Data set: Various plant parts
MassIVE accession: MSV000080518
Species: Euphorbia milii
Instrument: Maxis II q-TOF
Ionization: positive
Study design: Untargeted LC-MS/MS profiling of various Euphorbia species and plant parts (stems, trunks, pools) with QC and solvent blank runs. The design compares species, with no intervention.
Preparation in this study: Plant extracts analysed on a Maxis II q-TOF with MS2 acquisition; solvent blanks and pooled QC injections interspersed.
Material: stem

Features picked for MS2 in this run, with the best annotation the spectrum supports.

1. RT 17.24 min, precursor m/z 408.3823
strong (>30%): 141.0912 [C8H13O2+]
medium (5-30%): 95.0866 [C7H11+] 97.1019 [C7H13+] 123.0803 [C8H11O+] 142.0937 391.3556 [C26H47O2+ (loss of NH3)]
weak (<5%): 83.0872 111.1167 [C8H15+] 125.1320 392.3576
Assignment: Ion formula C26H50NO2+; adduct and structure open.

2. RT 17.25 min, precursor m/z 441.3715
strong (>30%): 107.0490 [C7H7O+] 121.1010 [C9H13+] 149.0954 [C10H13O+] 167.1056 [C10H15O2+] 425.3755 441.3715 [C30H49O2+ (precursor)]
medium (5-30%): 81.0721 93.0709 [C7H9+] 95.0864 [C7H11+] 107.0862 [C8H11+] 109.1017 [C8H13+] 111.0428 [C6H7O2+] 123.1174 [C9H15+] 125.0583 [C7H9O2+] 131.0848 [C10H11+] 133.0998 [C10H13+] 135.1161 [C10H15+] 137.1331 [C10H17+] 147.1171 [C11H15+] 149.1333 [C11H17+] 150.0978 159.1162 [C12H15+] 163.1484 [C12H19+] 168.1081 175.1100 [C12H15O+] 177.1630 [C13H21+] 187.1478 [C14H19+] 191.1776 [C14H23+] 205.1916 229.1928 [C17H25+] 275.2721 [C20H35+] 345.2731 399.3220 [C27H43O2+ (loss of C3H6)] 407.3662 413.3752 [C29H49O+ (loss of CO)] 427.3888
Assignment: Ion formula C30H49O2+; adduct and structure open.

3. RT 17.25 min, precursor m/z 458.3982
strong (>30%): 107.0494 [C7H7O+] 121.1012 [C9H13+] 149.0954 [C10H13O+] 167.1056 [C10H15O2+] 441.3710 [C30H49O2+ (loss of NH3)]
medium (5-30%): 79.0565 81.0712 [C6H9+] 93.0703 [C7H9+] 95.0861 [C7H11+] 107.0852 [C8H11+] 109.1006 [C8H13+] 111.0444 [C6H7O2+] 123.1163 [C9H15+] 125.0588 [C7H9O2+] 131.0845 [C10H11+] 133.1012 [C10H13+] 135.1164 [C10H15+] 137.1307 [C10H17+] 147.1163 [C11H15+] 149.1294 150.0996 163.1472 [C12H19+] 168.1085 175.1100 [C12H15O+] 273.2575 [C20H33+] 275.2704 [C20H35+] 345.2775 [C23H37O2+] 413.3746 [C29H49O+ (loss of CH3NO)] 414.3817 442.3724
weak (<5%): 108.0539 139.1109 [C9H15O+] 151.1100 [C10H15O+] 159.1140 177.1621 [C13H21+] 443.3773
Assignment: Ion formula probably C30H52NO2+.

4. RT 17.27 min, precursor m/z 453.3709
strong (>30%): 215.1776 [C16H23+] 227.1779 [C17H23+] 275.1976 [C18H27O2+] 287.1987 [C19H27O2+] 393.3492 [C29H45+ (loss of C2H4O2)] 453.3705 [C31H49O2+ (precursor)]
medium (5-30%): 95.0866 [C7H11+] 97.1012 [C7H13+] 109.1008 [C8H13+] 121.1004 [C9H13+] 123.1169 [C9H15+] 141.0908 [C8H13O2+] 145.1019 [C11H13+] 147.1157 [C11H15+] 163.1463 [C12H19+] 173.1311 [C13H17+] 179.1772 [C13H23+] 187.1461 [C14H19+] 191.1767 201.1619 [C15H21+] 213.1643 [C16H21+] 216.1815 228.1799 229.1955 [C17H25+] 241.1948 [C18H25+] 267.2082 [C20H27+] 269.2238 [C20H29+] 288.2018 295.2394 [C22H31+] 301.2143 [C20H29O2+] 309.2541 [C23H33+] 311.2726 [C23H35+] 327.2314 [C22H31O2+] 355.2623 [C24H35O2+ (loss of C7H14)] 369.2776 [C25H37O2+ (loss of C6H12)] 394.3549
Assignment: Ion formula C31H49O2+; adduct and structure open.
Candidates for C31H48O2 [M+H]+, with the chance of each: C=C(CCC(C)C1CCC2C3=CCC4C(C)C(OC(C)=O)CCC4(C)C3=CCC21C)C(C)C (in silico) (0.07); CC=C(CCC(C)C1CC=C2C3=C(CCC21C)C1(C)CCC(OC(C)=O)CC1CC3)C(C)C (0.03); none of these (0.90)

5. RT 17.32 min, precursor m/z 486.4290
strong (>30%): 177.1625 [C13H21+] 227.1627 409.3807 [C30H49+ (loss of C2H7NO2)] 410.3835
medium (5-30%): 81.0720 95.0877 107.0856 [C8H11+] 109.1010 [C8H13+] 121.1010 [C9H13+] 123.1163 [C9H15+] 135.1154 [C10H15+] 137.1321 [C10H17+] 149.1308 [C11H17+] 159.1165 [C12H15+] 161.1315 [C12H17+] 163.1463 [C12H19+] 179.1777 [C13H23+] 181.1590 [C12H21O+] 187.1481 [C14H19+] 189.1616 [C14H21+] 191.1784 [C14H23+] 199.1683 [C12H23O2+] 203.1794 [C15H23+] 217.1917 228.1677 229.1932 [C17H25+] 231.2076 245.1726 257.2249 [C19H29+] 259.2402 [C19H31+] 285.2545 [C21H33+] 286.2557 339.2887 411.3900 469.4072 [C32H53O2+ (loss of NH3)] 470.4000 [C31H52NO2+ (loss of CH4)]
Assignment: Likely formula C32H52O2 ([M+NH4]+, ion C32H56NO2+). Class: Prenol lipids.

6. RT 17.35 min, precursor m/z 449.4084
strong (>30%): 141.0902 [C8H13O2+]
medium (5-30%): 95.0863 [C7H11+] 97.1026 [C7H13+] 123.0804 [C8H11O+] 142.0941 391.3553 [C26H47O2+ (loss of C2H6N2)]
weak (<5%): 83.0867 111.1165 [C8H15+] 125.1319 149.0223 392.3609
Assignment: Ion formula C28H53N2O2+; adduct and structure open. Another ion of the same compound would help confirm this.

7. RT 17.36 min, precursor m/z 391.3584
strong (>30%): 141.0920 [C8H13O2+]
medium (5-30%): 95.0869 [C7H11+] 123.0805 [C8H11O+] 142.0939 391.3554 [C26H47O2+ (precursor)]
weak (<5%): 83.0870 97.1020 [C7H13+] 111.1175
Assignment: Ion formula C26H47O2+; adduct and structure open. Another ion of the same compound would help confirm this.

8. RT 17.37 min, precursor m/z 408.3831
strong (>30%): 141.0922 [C8H13O2+]
medium (5-30%): 95.0869 [C7H11+] 123.0806 [C8H11O+] 142.0941 391.3563 [C26H47O2+ (loss of NH3)]
weak (<5%): 83.0872 97.1022 [C7H13+] 111.1171 392.3589
Assignment: Ion formula C26H50NO2+; adduct and structure open.

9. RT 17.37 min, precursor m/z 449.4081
strong (>30%): 141.0906 [C8H13O2+]
medium (5-30%): 95.0858 [C7H11+] 111.1172 [C8H15+] 123.0800 [C8H11O+] 391.3551 [C26H47O2+ (loss of C2H6N2)]
weak (<5%): 83.0864 97.1013 [C7H13+] 107.0856 109.1022 135.0802 142.0911 153.0902 [C9H13O2+] 392.3586
Assignment: Ion formula C28H53N2O2+; adduct and structure open. Another ion of the same compound would help confirm this.

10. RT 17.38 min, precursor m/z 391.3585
strong (>30%): 141.0919 [C8H13O2+]
medium (5-30%): 95.0866 [C7H11+] 123.0805 [C8H11O+] 142.0940 391.3555 [C26H47O2+ (precursor)]
weak (<5%): 83.0870 97.1019 [C7H13+] 111.1172
Assignment: Ion formula C26H47O2+; adduct and structure open. Another ion of the same compound would help confirm this.

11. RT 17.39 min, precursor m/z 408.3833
strong (>30%): 141.0919 [C8H13O2+]
medium (5-30%): 95.0869 [C7H11+] 123.0805 [C8H11O+] 142.0939 391.3563 [C26H47O2+ (loss of NH3)]
weak (<5%): 83.0875 97.1019 [C7H13+] 111.1170 392.3586
Assignment: Ion formula C26H50NO2+; adduct and structure open.

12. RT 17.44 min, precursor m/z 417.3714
strong (>30%): 95.0870 [C7H11+] 123.0797 [C8H11O+] 141.0904 [C8H13O2+] 151.1109 [C10H15O+] 169.1202 [C10H17O2+]
medium (5-30%): 81.0713 [C6H9+] 97.1021 [C7H13+] 109.1010 [C8H13+] 111.1169 [C8H15+] 123.1162 [C9H15+] 137.1321 [C10H17+] 142.0938 151.1476 [C11H19+] 170.1253 249.2572 [C18H33+] 389.3755 [C27H49O+ (loss of CO)] 415.3916 417.3714 [C28H49O2+ (precursor)]
weak (<5%): 83.0869 93.0696 96.0873 124.0878 125.1325 149.0255 152.1148 153.0912 [C9H13O2+] 165.1637 177.1619 179.1793 193.1919 207.2077 277.2862 [C20H37+] 371.3651 390.3803 399.3567 403.3564
Assignment: Ion formula C28H49O2+; adduct and structure open. Another ion of the same compound would help confirm this.

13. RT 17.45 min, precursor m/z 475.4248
strong (>30%): 123.0798 [C8H11O+] 141.0902 [C8H13O2+] 149.0939 151.1118 [C10H15O+] 169.1214 [C10H17O2+]
medium (5-30%): 83.0246 [C3H3N2O+] 83.0883 95.0880 97.1017 [C7H13+] 107.0499 [C7H7O+] 109.1011 [C8H13+] 111.1164 [C8H15+] 123.1168 [C9H15+] 125.1330 [C9H17+] 137.1299 151.1414 152.1191 163.1118 [C11H15O+] 165.0883 167.1024 183.0996 249.2583 [C18H33+] 413.3430 414.3364 417.3653 419.2397
weak (<5%): 95.0511 99.0806 121.1019 [C9H13+] 137.0567 142.0925 150.0985 165.1621 166.1635 455.4551 461.3978
Assignment: Ion formula C30H55N2O2+; adduct and structure open. Another ion of the same compound would help confirm this.

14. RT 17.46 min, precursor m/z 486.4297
strong (>30%): 149.1319 [C11H17+] 177.1626 [C13H21+] 191.1779 [C14H23+] 409.3814 [C30H49+ (loss of C2H7NO2)] 410.3846
medium (5-30%): 81.0719 95.0862 [C7H11+] 107.0861 [C8H11+] 109.1015 [C8H13+] 121.1013 [C9H13+] 123.1166 [C9H15+] 135.1163 [C10H15+] 137.1319 [C10H17+] 147.1160 [C11H15+] 161.1318 [C12H17+] 163.1466 [C12H19+] 175.1466 [C13H19+] 178.1654 179.1777 [C13H23+] 189.1633 [C14H21+] 203.1777 [C15H23+] 205.1926 [C15H25+] 217.1932 [C16H25+] 227.1641 229.1941 [C17H25+] 231.2099 [C17H27+] 233.2242 [C17H29+] 245.2242 [C18H29+] 257.2252 [C19H29+] 259.2406 [C19H31+] 271.2401 [C20H31+] 285.2571 [C21H33+] 327.3038 [C24H39+] 425.3756 [C30H49O+ (loss of C2H7NO)] 469.4047 [C32H53O2+ (loss of NH3)] 486.4273 [C32H56NO2+ (precursor)]
Assignment: Likely formula C32H52O2 ([M+NH4]+, ion C32H56NO2+). Class: Prenol lipids.

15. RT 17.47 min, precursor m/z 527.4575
strong (>30%): 109.1019 [C8H13+] 191.1776 [C14H23+] 409.3824
medium (5-30%): 85.1027 [C6H13+] 95.0869 [C7H11+] 107.0501 [C7H7O+] 111.1174 [C8H15+] 119.0856 [C9H11+] 121.0594 121.1012 [C9H13+] 123.1155 [C9H15+] 133.1069 135.1148 [C10H15+] 137.1347 149.0947 [C10H13O+] 149.1353 151.1126 [C10H15O+] 163.1449 [C7H19N2O2+] 175.1411 177.1620 [C13H21+] 192.1824 203.1771 205.1912 [C10H25N2O2+] 217.1928 219.2003 229.1923 231.2098 [C17H27+] 257.2235 259.2346 [C14H31N2O2+] 271.2512 285.2540 410.3878 469.4061 [C32H53O2+ (loss of C2H6N2)] 513.3705 513.4601 525.3885
Assignment: Ion formula C34H59N2O2+; adduct and structure open. Another ion of the same compound would help confirm this.

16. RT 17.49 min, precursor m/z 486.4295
strong (>30%): 177.1628 [C13H21+] 191.1777 [C14H23+] 409.3813 [C30H49+ (loss of C2H7NO2)] 410.3845
medium (5-30%): 81.0715 [C6H9+] 95.0861 [C7H11+] 107.0854 [C8H11+] 109.1017 [C8H13+] 121.1013 [C9H13+] 123.1169 [C9H15+] 135.1158 [C10H15+] 137.1314 [C10H17+] 147.1163 [C11H15+] 149.1319 [C11H17+] 161.1324 [C12H17+] 163.1470 [C12H19+] 175.1461 [C13H19+] 178.1659 189.1622 [C14H21+] 203.1776 [C15H23+] 205.1928 [C15H25+] 217.1926 [C16H25+] 219.2096 [C16H27+] 229.1932 [C17H25+] 231.2081 [C17H27+] 233.2235 [C17H29+] 257.2250 [C19H29+] 259.2390 [C19H31+] 271.2405 [C20H31+] 285.2559 [C21H33+] 327.3022 [C24H39+] 469.4023 [C32H53O2+ (loss of NH3)] 486.4297 [C32H56NO2+ (precursor)]
weak (<5%): 133.1002 [C10H13+] 173.1299 470.4028
Assignment: Likely formula C32H52O2 ([M+NH4]+, ion C32H56NO2+). Class: Prenol lipids.
Candidates for C32H52O2 [M+NH4]+, with the chance of each: lupeol acetate, C=C(C)C1CCC2(C)CCC3(C)C(CCC4C5(C)CCC(OC(C)=O)C(C)(C)C5CCC43C)C12 (0.18); taraxasterol acetate, C=C1CCC2(C)CCC3(C)C(CCC4C5(C)CCC(OC(C)=O)C(C)(C)C5CCC43C)C2C1C (0.12); Germanicol acetate, CC(=O)OC1CCC2(C)C(CCC3(C)C2CCC2C4=CC(C)(C)CCC4(C)CCC23C)C1(C)C (0.09); none of these (0.61)

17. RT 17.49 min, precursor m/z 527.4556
strong (>30%): 191.1794 [C14H23+] 409.3815
medium (5-30%): 95.0853 [C7H11+] 109.1023 [C8H13+] 121.0599 121.1005 [C9H13+] 149.1313 [C11H17+] 151.1475 [C11H19+] 161.1311 [C12H17+] 163.1451 [C7H19N2O2+] 175.1464 [C13H19+] 177.1635 [C13H21+] 203.1801 [C15H23+] 205.1910 [C10H25N2O2+] 217.1924 231.2072 [C12H27N2O2+] 257.2220 [C14H29N2O2+] 259.2394 313.2858 410.3867 525.3823
weak (<5%): 81.0721 93.0727 107.0854 123.1179 [C9H15+] 135.1155 [C10H15+] 137.1304 [C10H17+] 147.1156 [C11H15+] 151.1108 [C10H15O+] 175.1121 189.1653 192.1773 201.1628 219.2065 [C11H27N2O2+] 229.1933 469.4117 [C31H53N2O+ (loss of C3H6O)]
Assignment: Ion formula C34H59N2O2+; adduct and structure open. Another ion of the same compound would help confirm this.

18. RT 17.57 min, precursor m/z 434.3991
strong (>30%): 123.0806 [C8H11O+] 141.0911 [C8H13O2+]
medium (5-30%): 81.0717 95.0866 [C7H11+] 97.1021 [C7H13+] 109.1011 [C8H13+] 111.1169 [C8H15+] 123.1168 [C9H15+] 137.1319 [C10H17+] 142.0939 277.2868 [C20H37+] 417.3710 [C28H49O2+ (loss of NH3)]
weak (<5%): 83.0871 [C6H11+] 96.0896 124.0835 125.1325 151.1474 165.1625 179.1779 278.2908 389.3757 [C27H49O+ (loss of CH3NO)] 418.3747
Assignment: Likely formula C28H48O2 ([M+NH4]+, ion C28H52NO2+).
